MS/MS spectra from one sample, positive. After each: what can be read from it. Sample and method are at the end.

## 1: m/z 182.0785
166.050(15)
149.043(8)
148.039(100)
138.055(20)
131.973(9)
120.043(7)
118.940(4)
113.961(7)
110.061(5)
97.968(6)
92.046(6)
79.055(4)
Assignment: Unassigned. It comes off at 0.9 min.

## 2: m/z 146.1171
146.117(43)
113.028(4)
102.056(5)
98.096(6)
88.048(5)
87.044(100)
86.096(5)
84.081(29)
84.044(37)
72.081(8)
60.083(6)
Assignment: Composition C7H16NO2+; not identified further. Likely class: Organonitrogen compounds. (p = 1.00). It comes off at 0.3 min.
Peak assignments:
- 146.117 precursor
- 98.096 C6H12N+ loss of CH4O2
- 87.044 C4H7O2+ loss of C3H9N
- 86.096 C5H12N+ loss of C2H4O2
- 84.081 C5H10N+ loss of C2H6O2
- 84.044 C4H6NO+ loss of C3H10O
- 72.081 C4H10N+ loss of C3H6O2

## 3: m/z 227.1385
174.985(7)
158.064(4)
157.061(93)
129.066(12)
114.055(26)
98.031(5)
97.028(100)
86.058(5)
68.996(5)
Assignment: Likely formula C11H18N2O3 ([M+H]+, ion C11H19N2O3+). (p = 1.00). It comes off at 0.0 min.
Chance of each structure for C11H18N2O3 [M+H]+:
- pentobarbital, CCCC(C)C1(CC)C(=O)NC(=O)NC1=O: 0.30
- 5-ethyl-5-pentan-3-yl-1,3-diazinane-2,4,6-trione, CCC(CC)C1(CC)C(=O)NC(=O)NC1=O: 0.06
- Amobarbital, CCC1(CCC(C)C)C(=O)N=C(O)NC1=O: 0.06
- 5-ethyl-1-pentan-2-yl-1,3-diazinane-2,4,6-trione, CCCC(C)N1C(=O)NC(=O)C(CC)C1=O: 0.05
- not listed: 0.53
Peak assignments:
- 157.061 C6H9N2O3+ loss of C5H10
- 129.066 C5H9N2O2+ loss of C6H10O
- 114.055 C5H8NO2+
- 97.028 C5H5O2+
- 68.996 C3HO2+

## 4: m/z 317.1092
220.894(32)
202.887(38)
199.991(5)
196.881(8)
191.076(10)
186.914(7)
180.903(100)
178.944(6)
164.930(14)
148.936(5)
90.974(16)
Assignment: Unassigned. It comes off at 0.2 min.

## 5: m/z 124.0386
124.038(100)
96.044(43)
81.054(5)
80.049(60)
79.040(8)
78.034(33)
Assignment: Composition C6H6NO2+; not identified further. (p = 1.00). It comes off at 0.4 min.
Peak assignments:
- 124.038 precursor
- 96.044 C5H6NO+ loss of CO
- 80.049 C5H6N+ loss of CO2
- 78.034 C5H4N+ loss of CH2O2

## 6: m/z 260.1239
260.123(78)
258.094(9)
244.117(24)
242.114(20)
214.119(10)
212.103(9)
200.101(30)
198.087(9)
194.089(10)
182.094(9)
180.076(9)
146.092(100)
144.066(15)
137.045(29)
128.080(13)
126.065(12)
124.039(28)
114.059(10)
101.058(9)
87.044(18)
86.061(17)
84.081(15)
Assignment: Composition C10H18N3O5+; not identified further. (p = 0.98). It comes off at 0.5 min.
Peak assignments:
- 260.123 precursor
- 242.114 C10H16N3O4+ loss of H2O
- 214.119 C9H16N3O3+ loss of CH2O2
- 212.103 C9H14N3O3+ loss of CH4O2
- 200.101 C8H14N3O3+ loss of C2H4O2
- 198.087 C8H12N3O3+ loss of C2H6O2
- 180.076 C8H10N3O2+ loss of C2H8O3
- 146.092 C5H12N3O2+
- 144.066 C6H10NO3+
- 128.080 C5H10N3O+
- 126.065 C5H8N3O+
- 124.039 C6H6NO2+
- 87.044 C4H7O2+
- 84.081 C5H10N+

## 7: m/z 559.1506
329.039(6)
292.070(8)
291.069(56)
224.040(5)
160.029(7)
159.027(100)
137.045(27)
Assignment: Composition C20H24N8NaO10+; not identified further. (p = 0.99). It comes off at 1.0 min.
Peak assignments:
- 159.027 C5H4N4NaO+
- 137.045 C5H5N4O+

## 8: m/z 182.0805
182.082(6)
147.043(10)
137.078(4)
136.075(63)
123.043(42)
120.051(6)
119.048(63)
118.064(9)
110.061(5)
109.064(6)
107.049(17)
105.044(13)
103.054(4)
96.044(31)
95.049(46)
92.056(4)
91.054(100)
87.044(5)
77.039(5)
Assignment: Neutral formula C9H11NO3 ([M+H]+); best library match Tyrosine, SMILES NC(Cc1ccc(O)cc1)C(=O)O. Isomers are not excluded. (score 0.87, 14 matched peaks). It comes off at 0.5 min.
Peak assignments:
- 182.082 precursor
- 147.043 C9H7O2+ loss of H2O + NH3
- 136.075 C8H10NO+ tyrosine immonium
- 123.043 C7H7O2+ loss of C2H5NO
- 119.048 C8H7O+ loss of CH5NO2
- 118.064 C8H8N+ loss of CH2O2 + H2O
- 109.064 C7H9O+ (*Cc1ccc(O)cc1)
- 107.049 C7H7O+ hydroxybenzyl
- 103.054 C8H7+ loss of CH5NO3
- 95.049 C6H7O+ (*c1ccc(O)cc1)
- 91.054 C7H7+ benzyl/tropylium
- 77.039 C6H5+ phenyl

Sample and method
Organism: Rattus norvegicus
Mass spectrometer: impact
Method: C18 reversed-phase UHPLC, positive mode, Bruker maXis Impact
Material: cecal content
Accession: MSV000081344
